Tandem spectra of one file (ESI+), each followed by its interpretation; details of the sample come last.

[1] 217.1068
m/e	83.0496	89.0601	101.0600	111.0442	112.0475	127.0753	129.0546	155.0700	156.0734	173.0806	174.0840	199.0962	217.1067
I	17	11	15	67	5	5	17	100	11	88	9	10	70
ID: Fragments: 173.0806 C8H13O4+, 111.0442 C6H7O2+. Composition C10H17O5+; not identified further. May be an in-source fragment. Observed at 3.1 min.

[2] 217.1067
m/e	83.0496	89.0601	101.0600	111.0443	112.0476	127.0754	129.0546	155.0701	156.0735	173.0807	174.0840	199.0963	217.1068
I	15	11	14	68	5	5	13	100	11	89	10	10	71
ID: Peaks explained: 173.0807 C8H13O4+, 111.0443 C6H7O2+. Composition C10H17O5+; not identified further. May be an in-source fragment. Observed at 2.8 min.

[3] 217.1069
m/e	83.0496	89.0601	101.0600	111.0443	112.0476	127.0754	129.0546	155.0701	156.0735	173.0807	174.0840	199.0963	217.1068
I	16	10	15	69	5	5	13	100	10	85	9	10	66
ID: Fragment formulas: 173.0807 C8H13O4+, 111.0443 C6H7O2+, 83.0496 C5H7O+. Composition C10H17O5+; not identified further. Observed at 2.9 min.

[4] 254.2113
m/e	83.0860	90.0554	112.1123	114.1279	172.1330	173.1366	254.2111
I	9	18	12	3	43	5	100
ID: Main product ions: 172.1330 C9H18NO2+, 112.1123 C7H14N+, 90.0554 C3H8NO2+, 83.0860 C6H11+. Composition C15H28NO2+; not identified further. Observed at 2.7 min.

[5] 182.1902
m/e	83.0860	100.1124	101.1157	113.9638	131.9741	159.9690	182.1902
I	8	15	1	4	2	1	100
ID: Composition C12H24N+; not identified further. Observed at 2.9 min.

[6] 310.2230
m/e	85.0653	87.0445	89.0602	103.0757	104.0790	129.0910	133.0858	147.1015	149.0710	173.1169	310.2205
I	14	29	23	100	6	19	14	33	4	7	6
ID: Assigned ions: 147.1015 C7H15O3+, 103.0757 C5H11O2+, 87.0445 C4H7O2+. Likely formula C14H28O6 ([M+NH4]+, ion C14H32NO6+). Likely class: Organooxygen compounds. Observed at 3.2 min.
Ranked candidates for C14H28O6 [M+NH4]+: C=CCOCCOCCOCCOCCOCCOC: 0.44; other: 0.56

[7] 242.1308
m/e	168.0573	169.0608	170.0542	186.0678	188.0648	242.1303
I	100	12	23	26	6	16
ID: Fragments: 186.0678 C9H13ClNO+, 168.0573 C9H11ClN+. Best structure, with high confidence: threo-Dihydrobupropion, CC(NC(C)(C)C)C(O)c1cccc(Cl)c1 (C13H20ClNO, [M+H]+). Likely class: Benzene and substituted derivatives. Observed at 2.9 min.
Ranked candidates for C13H20ClNO [M+H]+: threo-Dihydrobupropion, CC(NC(C)(C)C)C(O)c1cccc(Cl)c1: 0.96; other: 0.04

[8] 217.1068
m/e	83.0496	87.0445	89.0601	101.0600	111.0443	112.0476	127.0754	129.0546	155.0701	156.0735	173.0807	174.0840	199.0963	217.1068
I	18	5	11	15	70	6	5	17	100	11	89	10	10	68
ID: Assigned ions: 173.0807 C8H13O4+, 111.0443 C6H7O2+. Composition C10H17O5+; not identified further. May be an in-source fragment. Observed at 3.2 min.

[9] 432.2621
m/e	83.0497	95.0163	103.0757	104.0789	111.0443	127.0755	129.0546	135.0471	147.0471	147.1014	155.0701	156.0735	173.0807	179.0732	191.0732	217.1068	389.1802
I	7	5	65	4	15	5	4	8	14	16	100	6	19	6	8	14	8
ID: Unknown. Observed at 2.7 min.

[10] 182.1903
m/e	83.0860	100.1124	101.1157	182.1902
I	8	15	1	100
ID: Fragments: 100.1124 C6H14N+, 83.0860 C6H11+. Composition C12H24N+; not identified further. Likely class: Organonitrogen compounds. Observed at 2.7 min.

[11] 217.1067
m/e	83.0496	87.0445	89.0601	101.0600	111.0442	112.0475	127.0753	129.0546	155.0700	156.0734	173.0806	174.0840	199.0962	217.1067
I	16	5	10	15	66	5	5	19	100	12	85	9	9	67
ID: Fragment formulas: 173.0806 C8H13O4+, 129.0546 C6H9O3+, 111.0442 C6H7O2+, 101.0600 C5H9O2+, 89.0601 C4H9O2+, 83.0496 C5H7O+. Composition C10H17O5+; not identified further. Observed at 3.3 min.

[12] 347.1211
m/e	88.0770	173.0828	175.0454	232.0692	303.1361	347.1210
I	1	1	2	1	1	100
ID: Unknown. Observed at 2.9 min.

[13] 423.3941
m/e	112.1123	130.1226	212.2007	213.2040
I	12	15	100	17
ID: Fragments: 212.2007 C13H26NO+, 130.1226 C7H16NO+. Composition C26H51N2O2+; not identified further. Observed at 2.7 min.

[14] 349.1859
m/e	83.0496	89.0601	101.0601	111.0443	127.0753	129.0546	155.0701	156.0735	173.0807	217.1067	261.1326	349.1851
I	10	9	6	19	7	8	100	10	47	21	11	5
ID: Peaks explained: 261.1326 C12H21O6+, 217.1067 C10H17O5+, 173.0807 C8H13O4+, 111.0443 C6H7O2+, 89.0601 C4H9O2+, 83.0496 C5H7O+. Likely formula C16H28O8 ([M+H]+, ion C16H29O8+). Observed at 3.2 min.

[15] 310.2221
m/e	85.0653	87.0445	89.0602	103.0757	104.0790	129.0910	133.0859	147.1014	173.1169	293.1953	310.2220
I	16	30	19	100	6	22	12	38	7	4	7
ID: Fragments: 147.1014 C7H15O3+, 129.0910 C7H13O2+, 103.0757 C5H11O2+, 87.0445 C4H7O2+. Likely formula C14H28O6 ([M+NH4]+, ion C14H32NO6+). Observed at 3.1 min.
Ranked candidates for C14H28O6 [M+NH4]+: C=CCOCCOCCOCCOCCOCCOC: 0.44; other: 0.56

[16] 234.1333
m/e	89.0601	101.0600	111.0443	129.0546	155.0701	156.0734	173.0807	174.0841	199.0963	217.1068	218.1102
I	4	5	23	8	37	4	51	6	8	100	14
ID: Composition C10H20NO5+; not identified further. Observed at 2.8 min.

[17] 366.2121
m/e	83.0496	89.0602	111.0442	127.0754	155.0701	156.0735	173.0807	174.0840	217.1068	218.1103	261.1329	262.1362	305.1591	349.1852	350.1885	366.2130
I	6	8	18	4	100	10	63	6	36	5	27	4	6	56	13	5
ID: Fragment formulas: 349.1852 C16H29O8+, 217.1068 C10H17O5+, 173.0807 C8H13O4+. Likely formula C16H28O8 ([M+NH4]+, ion C16H32NO8+). Observed at 3.1 min.

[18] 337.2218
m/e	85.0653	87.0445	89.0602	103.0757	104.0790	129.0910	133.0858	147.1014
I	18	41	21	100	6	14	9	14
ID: Likely formula C16H32O7 ([M+H]+, ion C16H33O7+). Likely class: Organooxygen compounds. Observed at 3.1 min.
Ranked candidates for C16H32O7 [M+H]+: C=CCOCCOCCOCCOCCOCCOCCOC: 0.45; other: 0.55

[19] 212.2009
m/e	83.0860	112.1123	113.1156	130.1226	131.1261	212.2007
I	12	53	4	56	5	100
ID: Fragment formulas: 130.1226 C7H16NO+, 112.1123 C7H14N+, 83.0860 C6H11+. Likely formula C13H25NO ([M+H]+, ion C13H26NO+). Observed at 2.8 min.
Ranked candidates for C13H25NO [M+H]+: N-cyclohexyl-N-methylcyclohexanamine oxide, C[N+]([O-])(C1CCCCC1)C1CCCCC1 (in silico): 0.09; 2-[cyclohexyl(methyl)amino]cyclohexan-1-ol, CN(C1CCCCC1)C1CCCCC1O: 0.07; other: 0.84

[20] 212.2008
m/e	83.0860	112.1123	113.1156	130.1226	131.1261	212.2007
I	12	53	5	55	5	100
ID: Peaks explained: 130.1226 C7H16NO+, 112.1123 C7H14N+, 83.0860 C6H11+. Likely formula C13H25NO ([M+H]+, ion C13H26NO+). Observed at 2.9 min.
Ranked candidates for C13H25NO [M+H]+: N-cyclohexyl-N-methylcyclohexanamine oxide, C[N+]([O-])(C1CCCCC1)C1CCCCC1 (in silico): 0.09; 2-[cyclohexyl(methyl)amino]cyclohexan-1-ol, CN(C1CCCCC1)C1CCCCC1O: 0.07; other: 0.84

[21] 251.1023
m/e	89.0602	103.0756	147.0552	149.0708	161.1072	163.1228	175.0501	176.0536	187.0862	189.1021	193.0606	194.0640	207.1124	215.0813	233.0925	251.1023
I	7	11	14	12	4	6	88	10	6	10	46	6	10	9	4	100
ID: Fragments: 193.0606 C9H9N2O3+, 175.0501 C9H7N2O2+, 149.0708 C8H9N2O+, 147.0552 C8H7N2O+. Likely formula C12H14N2O4 ([M+H]+, ion C12H15N2O4+). Observed at 3.1 min.

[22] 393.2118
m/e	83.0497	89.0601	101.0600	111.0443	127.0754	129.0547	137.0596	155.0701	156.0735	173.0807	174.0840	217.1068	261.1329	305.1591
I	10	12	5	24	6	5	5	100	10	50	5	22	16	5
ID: Fragments: 217.1068 C10H17O5+, 173.0807 C8H13O4+, 111.0443 C6H7O2+. Likely formula C18H32O9 ([M+H]+, ion C18H33O9+). Observed at 3.2 min.

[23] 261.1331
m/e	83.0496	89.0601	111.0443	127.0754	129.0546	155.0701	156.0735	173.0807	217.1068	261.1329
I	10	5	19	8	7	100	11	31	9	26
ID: Composition C12H21O6+; not identified further. May be an in-source fragment. Observed at 3.3 min.

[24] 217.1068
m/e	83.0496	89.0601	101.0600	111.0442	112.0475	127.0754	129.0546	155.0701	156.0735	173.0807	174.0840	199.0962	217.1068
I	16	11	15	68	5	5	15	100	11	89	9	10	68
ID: Composition C10H17O5+; not identified further. Observed at 3.0 min.

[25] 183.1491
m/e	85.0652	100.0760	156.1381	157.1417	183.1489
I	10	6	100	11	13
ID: Fragment formulas: 156.1381 C9H18NO+, 100.0760 C5H10NO+, 85.0652 C5H9O+. Likely formula C10H18N2O ([M+H]+, ion C10H19N2O+). Observed at 3.0 min.

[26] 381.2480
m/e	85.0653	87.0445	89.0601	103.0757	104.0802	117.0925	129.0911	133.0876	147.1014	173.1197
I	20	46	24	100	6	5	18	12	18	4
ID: Assigned ions: 103.0757 C5H11O2+, 89.0601 C4H9O2+, 87.0445 C4H7O2+. Likely formula C18H36O8 ([M+H]+, ion C18H37O8+). Observed at 3.3 min.
Ranked candidates for C18H36O8 [M+H]+: C=CCOCCOCCOCCOCCOCCOCCOCCOC: 0.43; C=C(C)OCCOCCOCCOCCOCCOCCOCCOC (in silico): 0.03; other: 0.54

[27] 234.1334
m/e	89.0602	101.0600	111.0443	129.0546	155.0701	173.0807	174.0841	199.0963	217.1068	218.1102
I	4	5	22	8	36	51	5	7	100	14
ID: Fragment formulas: 217.1068 C10H17O5+, 173.0807 C8H13O4+. Composition C10H20NO5+; not identified further. Observed at 2.9 min.

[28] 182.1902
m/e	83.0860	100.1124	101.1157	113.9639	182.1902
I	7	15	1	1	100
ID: Fragments: 100.1124 C6H14N+, 83.0860 C6H11+. Composition C12H24N+; not identified further. Observed at 2.8 min.

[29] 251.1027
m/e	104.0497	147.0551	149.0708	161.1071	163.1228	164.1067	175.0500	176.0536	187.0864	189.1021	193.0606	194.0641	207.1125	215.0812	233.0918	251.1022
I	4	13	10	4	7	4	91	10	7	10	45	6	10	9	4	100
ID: Peaks explained: 193.0606 C9H9N2O3+, 175.0500 C9H7N2O2+, 147.0551 C8H7N2O+. Likely formula C12H14N2O4 ([M+H]+, ion C12H15N2O4+). Observed at 3.2 min.

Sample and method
Organism or sample type: Homo sapiens
Instrument: Q Exactive
Study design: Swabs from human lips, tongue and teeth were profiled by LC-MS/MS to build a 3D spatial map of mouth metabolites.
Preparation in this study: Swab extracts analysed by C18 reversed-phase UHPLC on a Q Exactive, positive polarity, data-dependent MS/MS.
Method: C18 RP-UHPLC, Q Exactive, positive mode
Material: mouth swab
Title: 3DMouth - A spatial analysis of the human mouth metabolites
Keywords: Human, Swab, Mouth, Teeth
MassIVE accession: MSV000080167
